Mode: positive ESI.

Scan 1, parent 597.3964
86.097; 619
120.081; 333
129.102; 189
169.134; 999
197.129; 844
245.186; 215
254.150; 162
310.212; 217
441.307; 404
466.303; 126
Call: Likely formula C29H52N6O7 ([M+H]+, ion C29H53N6O7+). Confidence 0.97. It comes off at 5.4 min.

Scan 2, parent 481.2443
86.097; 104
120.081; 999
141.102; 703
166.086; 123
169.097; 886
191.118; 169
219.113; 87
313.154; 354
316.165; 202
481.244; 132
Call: Likely formula C26H32N4O5 ([M+H]+, ion C26H33N4O5+). Confidence 1.00. It comes off at 5.2 min.
Possible structures for C26H32N4O5 [M+H]+ (probability): CC(NC(=O)C1CCCN1)C(=O)NC(Cc1ccccc1)C(=O)NC(Cc1ccccc1)C(=O)O (in silico): 0.22 | none of these: 0.78

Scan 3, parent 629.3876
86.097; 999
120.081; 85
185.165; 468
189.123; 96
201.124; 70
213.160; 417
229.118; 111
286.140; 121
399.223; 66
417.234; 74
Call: Likely formula C29H52N6O9 ([M+H]+, ion C29H53N6O9+). Confidence 0.99. It comes off at 5.3 min.

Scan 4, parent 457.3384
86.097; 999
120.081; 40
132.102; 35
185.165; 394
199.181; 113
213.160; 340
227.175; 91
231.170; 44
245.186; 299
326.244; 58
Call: Main product ions: 245.186 C12H25N2O3+, 213.160 C11H21N2O2+, 185.165 C10H21N2O+, 86.097 C5H12N+. Likely formula C23H44N4O5 ([M+H]+, ion C23H45N4O5+). Confidence 0.97. It comes off at 5.4 min.

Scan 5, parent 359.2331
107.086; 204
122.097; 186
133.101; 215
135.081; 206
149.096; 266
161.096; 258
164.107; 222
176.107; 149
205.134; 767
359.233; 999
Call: Main product ions: 205.134 C12H17N2O+, 164.107 C10H14NO+, 161.096 C11H13O+, 149.096 C10H13O+. Ion formula C21H31N2O3+; adduct and structure open. Confidence 0.93. It comes off at 5.3 min.

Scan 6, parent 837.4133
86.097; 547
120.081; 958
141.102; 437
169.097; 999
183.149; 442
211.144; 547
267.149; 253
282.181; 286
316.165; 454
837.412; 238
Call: Likely formula C41H56N8O11 ([M+H]+, ion C41H57N8O11+). Confidence 0.94. It comes off at 5.4 min.

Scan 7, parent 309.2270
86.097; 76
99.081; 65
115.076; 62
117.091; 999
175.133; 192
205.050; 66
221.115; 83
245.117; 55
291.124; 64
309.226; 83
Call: Likely formula C15H32O6 ([M+H]+, ion C15H33O6+). Confidence 0.94. It comes off at 5.4 min.
Possible structures for C15H32O6 [M+H]+ (probability): PPG (5), CC(O)COC(C)COC(C)COC(C)COC(C)CO: 0.10 | none of these: 0.90

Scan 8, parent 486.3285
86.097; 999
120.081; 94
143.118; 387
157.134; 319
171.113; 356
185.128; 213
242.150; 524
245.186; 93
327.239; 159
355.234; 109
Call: Fragment formulas: 242.150 C11H20N3O3+, 86.097 C5H12N+. Likely formula C23H43N5O6 ([M+H]+, ion C23H44N5O6+). Confidence 0.98. It comes off at 5.4 min.

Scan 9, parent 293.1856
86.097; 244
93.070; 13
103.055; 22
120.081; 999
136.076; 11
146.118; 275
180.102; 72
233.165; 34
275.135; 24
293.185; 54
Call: Likely formula C16H24N2O3 ([M+H]+, ion C16H25N2O3+). Confidence 1.00. It comes off at 5.3 min.
Possible structures for C16H24N2O3 [M+H]+ (probability): COC(=O)C(CC(C)C)NC(=O)C(N)Cc1ccccc1: 0.46 | COC(=O)C(Cc1ccccc1)NC(=O)C(N)CC(C)C: 0.07 | CCC(C)C(NC(=O)C(N)Cc1ccccc1)C(=O)OC (in silico): 0.03 | none of these: 0.44

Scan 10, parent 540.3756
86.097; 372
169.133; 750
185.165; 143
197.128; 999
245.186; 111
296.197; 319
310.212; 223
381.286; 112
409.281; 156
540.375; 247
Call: Fragments: 296.197 C15H26N3O3+, 197.128 C10H17N2O2+, 169.133 C9H17N2O+, 86.097 C5H12N+. Likely formula C27H49N5O6 ([M+H]+, ion C27H50N5O6+). Confidence 0.99. It comes off at 5.3 min.

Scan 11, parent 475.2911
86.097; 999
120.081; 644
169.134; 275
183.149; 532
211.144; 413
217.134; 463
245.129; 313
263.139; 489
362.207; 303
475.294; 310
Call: Peaks explained: 263.139 C14H19N2O3+, 183.149 C10H19N2O+, 120.081 C8H10N+, 86.097 C5H12N+. Likely formula C25H38N4O5 ([M+H]+, ion C25H39N4O5+). Confidence 0.96. It comes off at 5.2 min.
Possible structures for C25H38N4O5 [M+H]+ (probability): CC(C)CC(N)C(=O)N1CCCC1C(=O)NC(Cc1ccccc1)C(=O)NC(C(=O)O)C(C)C (in silico): 0.09 | CCC(C)C(N)C(=O)N1CCCC1C(=O)NC(Cc1ccccc1)C(=O)NC(C(=O)O)C(C)C (in silico): 0.07 | none of these: 0.84

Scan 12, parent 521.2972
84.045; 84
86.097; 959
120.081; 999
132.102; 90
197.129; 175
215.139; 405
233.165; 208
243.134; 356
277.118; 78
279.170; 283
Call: Likely formula C26H40N4O7 ([M+H]+, ion C26H41N4O7+). Confidence 0.97. It comes off at 5.4 min.

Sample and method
Study organism: Lingulodinium
Acquired on: Q Exactive
Setting: coastal pier, red tide bloom
Method: positive mode
Material: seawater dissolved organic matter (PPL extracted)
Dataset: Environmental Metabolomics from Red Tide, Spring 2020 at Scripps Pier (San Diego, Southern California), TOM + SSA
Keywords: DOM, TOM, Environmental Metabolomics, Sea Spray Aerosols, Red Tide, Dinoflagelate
